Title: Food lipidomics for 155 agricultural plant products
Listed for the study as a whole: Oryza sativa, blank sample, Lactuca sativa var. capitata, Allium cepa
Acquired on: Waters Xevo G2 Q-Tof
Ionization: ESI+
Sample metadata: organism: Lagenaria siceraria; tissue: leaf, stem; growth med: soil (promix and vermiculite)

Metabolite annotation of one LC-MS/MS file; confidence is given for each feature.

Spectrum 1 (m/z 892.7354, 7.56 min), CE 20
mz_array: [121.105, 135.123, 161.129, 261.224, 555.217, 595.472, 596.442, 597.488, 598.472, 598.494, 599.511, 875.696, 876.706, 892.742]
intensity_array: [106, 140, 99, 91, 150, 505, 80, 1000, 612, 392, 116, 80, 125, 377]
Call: Level 3: TG 54:8 | C57H94O6 | [M+NH4]+. Sum composition; the individual chains are not resolved.
Annotated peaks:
595.472 C39H63O4+
597.488 C39H65O4+
876.706 C56H94NO6+
892.742 precursor

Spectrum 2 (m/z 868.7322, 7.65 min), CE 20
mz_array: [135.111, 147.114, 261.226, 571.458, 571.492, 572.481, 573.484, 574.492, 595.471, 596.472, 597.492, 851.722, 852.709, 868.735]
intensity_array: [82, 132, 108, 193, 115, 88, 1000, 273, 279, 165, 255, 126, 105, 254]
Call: Lipid: TG 52:6 (C55H94O6, [M+NH4]+). Only the total of carbons and double bonds is known.
Annotated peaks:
571.458 C36H61NO4+•
571.492 C34H67O6+
595.471 C39H63O4+
596.472 C38H62NO4+
597.492 C39H65O4+
852.709 C54H94NO6+
868.735 precursor

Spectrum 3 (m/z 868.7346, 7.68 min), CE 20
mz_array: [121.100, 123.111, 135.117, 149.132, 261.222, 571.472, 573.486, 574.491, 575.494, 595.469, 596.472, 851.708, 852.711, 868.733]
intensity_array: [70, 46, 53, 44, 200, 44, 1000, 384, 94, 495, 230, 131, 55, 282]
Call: The ion is C55H98NO6+. Class: Glycerolipids. Estimated probability 1.00.
Annotated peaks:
135.117 C10H15+
149.132 C11H17+
261.222 C18H29O+
571.472 C37H63O4+
573.486 C37H65O4+
868.733 precursor

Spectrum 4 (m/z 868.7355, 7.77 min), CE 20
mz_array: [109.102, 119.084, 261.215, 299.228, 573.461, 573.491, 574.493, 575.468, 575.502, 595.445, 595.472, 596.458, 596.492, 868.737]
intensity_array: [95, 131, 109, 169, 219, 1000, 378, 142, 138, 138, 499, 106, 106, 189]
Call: Level 3: TG 52:6 | C55H94O6 | [M+NH4]+. Only the total of carbons and double bonds is known.
Annotated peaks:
109.102 C8H13+
573.491 C37H65O4+
575.468 C36H63O5+
575.502 C37H67O4+
595.472 C39H63O4+
596.492 C35H66NO6+
868.737 precursor

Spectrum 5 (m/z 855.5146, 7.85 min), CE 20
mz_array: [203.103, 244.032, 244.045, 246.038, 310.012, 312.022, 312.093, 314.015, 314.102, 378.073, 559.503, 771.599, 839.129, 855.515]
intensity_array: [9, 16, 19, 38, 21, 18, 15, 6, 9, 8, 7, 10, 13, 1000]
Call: Not annotated.

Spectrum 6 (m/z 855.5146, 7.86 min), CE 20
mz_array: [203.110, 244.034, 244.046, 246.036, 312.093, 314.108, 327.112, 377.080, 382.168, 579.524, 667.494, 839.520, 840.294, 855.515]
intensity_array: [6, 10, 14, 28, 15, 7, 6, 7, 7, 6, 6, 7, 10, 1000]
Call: No confident match or formula.

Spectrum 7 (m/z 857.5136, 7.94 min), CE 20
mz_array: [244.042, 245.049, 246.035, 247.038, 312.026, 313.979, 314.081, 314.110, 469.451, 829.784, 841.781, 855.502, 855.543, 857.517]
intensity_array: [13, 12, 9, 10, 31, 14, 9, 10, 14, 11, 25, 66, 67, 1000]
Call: No annotation.

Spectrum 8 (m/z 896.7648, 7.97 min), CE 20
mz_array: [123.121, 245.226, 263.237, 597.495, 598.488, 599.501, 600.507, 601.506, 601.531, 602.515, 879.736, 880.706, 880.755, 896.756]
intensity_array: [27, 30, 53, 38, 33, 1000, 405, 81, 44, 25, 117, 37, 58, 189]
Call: triacylglycerol; TG 54:6; C57H98O6; [M+NH4]+. Sum composition; the individual chains are not resolved.
Annotated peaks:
263.237 C18H31O+
599.501 C39H67O4+

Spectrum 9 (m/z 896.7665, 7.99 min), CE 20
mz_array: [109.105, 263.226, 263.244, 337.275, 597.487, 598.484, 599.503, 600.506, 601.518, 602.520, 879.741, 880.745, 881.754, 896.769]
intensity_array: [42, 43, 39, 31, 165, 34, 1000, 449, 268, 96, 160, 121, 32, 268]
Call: triacylglycerol; TG 54:6; C57H98O6; [M+NH4]+. Only the total of carbons and double bonds is known.
Annotated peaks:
597.487 C39H65O4+
599.503 C39H67O4+
601.518 C39H69O4+
879.741 C57H99O6+
880.745 C56H98NO6+
896.769 precursor

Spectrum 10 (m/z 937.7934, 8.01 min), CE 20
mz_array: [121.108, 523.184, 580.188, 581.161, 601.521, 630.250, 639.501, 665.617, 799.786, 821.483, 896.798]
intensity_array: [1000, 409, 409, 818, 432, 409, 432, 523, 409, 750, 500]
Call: No annotation.

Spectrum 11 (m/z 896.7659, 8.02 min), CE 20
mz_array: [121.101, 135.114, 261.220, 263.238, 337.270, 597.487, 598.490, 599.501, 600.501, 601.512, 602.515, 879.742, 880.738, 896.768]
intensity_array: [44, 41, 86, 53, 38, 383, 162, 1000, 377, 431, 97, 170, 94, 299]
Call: The ion is C57H102NO6+. Class: Glycerolipids. Estimated probability 1.00.
Annotated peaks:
121.101 C9H13+
261.220 C18H29O+
263.238 C18H31O+
597.487 C39H65O4+
599.501 C39H67O4+
600.501 C38H66NO4+
879.742 C57H99O6+
880.738 C56H98NO6+
896.768 precursor

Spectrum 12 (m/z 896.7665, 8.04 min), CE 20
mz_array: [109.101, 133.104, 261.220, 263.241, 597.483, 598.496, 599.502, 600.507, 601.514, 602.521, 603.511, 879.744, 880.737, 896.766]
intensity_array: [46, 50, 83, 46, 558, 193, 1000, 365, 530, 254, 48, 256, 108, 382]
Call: Level 3: TG 54:6 | C57H98O6 | [M+NH4]+.
Annotated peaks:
109.101 C8H13+
261.220 C18H29O+
598.496 C39H66O4+•
599.502 C39H67O4+
879.744 C57H99O6+
880.737 C56H98NO6+
896.766 precursor

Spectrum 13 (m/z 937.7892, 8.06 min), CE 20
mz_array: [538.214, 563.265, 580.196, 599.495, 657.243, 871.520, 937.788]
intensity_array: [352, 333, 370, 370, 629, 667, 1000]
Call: Unknown.

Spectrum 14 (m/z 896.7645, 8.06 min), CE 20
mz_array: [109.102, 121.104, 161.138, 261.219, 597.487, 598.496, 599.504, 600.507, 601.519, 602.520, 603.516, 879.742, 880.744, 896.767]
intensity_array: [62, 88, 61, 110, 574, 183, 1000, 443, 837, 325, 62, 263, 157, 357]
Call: [M+NH4]+ of TG 54:6, C57H98O6 (rule-based lipid annotation). Only the total of carbons and double bonds is known.
Annotated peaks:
109.102 C8H13+
597.487 C39H65O4+
598.496 C39H66O4+•
599.504 C39H67O4+
601.519 C39H69O4+
879.742 C57H99O6+
880.744 C56H98NO6+
896.767 precursor

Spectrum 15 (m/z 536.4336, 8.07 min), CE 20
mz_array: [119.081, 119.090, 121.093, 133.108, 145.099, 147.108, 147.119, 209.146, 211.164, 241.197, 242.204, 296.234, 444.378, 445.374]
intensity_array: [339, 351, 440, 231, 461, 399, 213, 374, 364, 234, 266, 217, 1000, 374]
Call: No confident match or formula.

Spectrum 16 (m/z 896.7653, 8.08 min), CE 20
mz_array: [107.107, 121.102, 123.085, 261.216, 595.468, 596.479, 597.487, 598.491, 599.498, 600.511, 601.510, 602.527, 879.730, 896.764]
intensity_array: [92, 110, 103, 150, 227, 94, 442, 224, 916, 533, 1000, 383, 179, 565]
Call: Precursor ion composition C57H102NO6+; no structure assigned.
Annotated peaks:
121.102 C9H13+
597.487 C39H65O4+
600.511 C39H68O4+•
601.510 C38H67NO4+•
602.527 C39H70O4+•
896.764 precursor

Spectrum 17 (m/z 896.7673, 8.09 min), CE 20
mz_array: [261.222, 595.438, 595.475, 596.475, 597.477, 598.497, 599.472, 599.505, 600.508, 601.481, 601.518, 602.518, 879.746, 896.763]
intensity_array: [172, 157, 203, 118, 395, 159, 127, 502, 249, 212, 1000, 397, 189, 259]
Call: The ion is C57H102NO6+. Class: Glycerolipids. Estimated probability 0.97.
Annotated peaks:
261.222 C18H29O+
595.475 C39H63O4+
597.477 C38H63NO4+•
598.497 C39H66O4+•
599.505 C39H67O4+
601.481 C38H65O5+
601.518 C39H69O4+
602.518 C38H68NO4+
879.746 C57H99O6+
896.763 precursor

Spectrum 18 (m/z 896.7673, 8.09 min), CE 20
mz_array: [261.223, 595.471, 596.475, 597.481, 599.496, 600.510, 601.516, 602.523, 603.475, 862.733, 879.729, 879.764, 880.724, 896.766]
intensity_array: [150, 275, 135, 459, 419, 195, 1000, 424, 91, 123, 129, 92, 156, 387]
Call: [M+NH4]+ of TG 54:6, C57H98O6 (rule-based lipid annotation).
Annotated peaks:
261.223 C18H29O+
595.471 C39H63O4+
600.510 C39H68O4+•
862.733 C56H96NO5+
896.766 precursor

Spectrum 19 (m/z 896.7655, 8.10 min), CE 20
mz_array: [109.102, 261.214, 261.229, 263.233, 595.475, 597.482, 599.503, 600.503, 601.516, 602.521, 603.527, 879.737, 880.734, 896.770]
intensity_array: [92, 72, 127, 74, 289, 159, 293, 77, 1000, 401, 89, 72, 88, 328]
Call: Level 3: TG 54:6 | C57H98O6 | [M+NH4]+. Only the total of carbons and double bonds is known.
Annotated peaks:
109.102 C8H13+
595.475 C39H63O4+
599.503 C39H67O4+
600.503 C38H66NO4+
896.770 precursor

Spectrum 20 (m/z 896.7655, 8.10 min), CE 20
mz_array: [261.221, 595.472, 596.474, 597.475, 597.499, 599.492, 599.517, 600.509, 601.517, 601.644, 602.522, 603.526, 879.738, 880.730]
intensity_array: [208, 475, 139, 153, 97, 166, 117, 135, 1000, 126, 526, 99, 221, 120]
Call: The ion is C57H102NO6+. Class: Glycerolipids. Estimated probability 0.99.
Annotated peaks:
261.221 C18H29O+
595.472 C39H63O4+
599.492 C38H65NO4+•
601.517 C39H69O4+
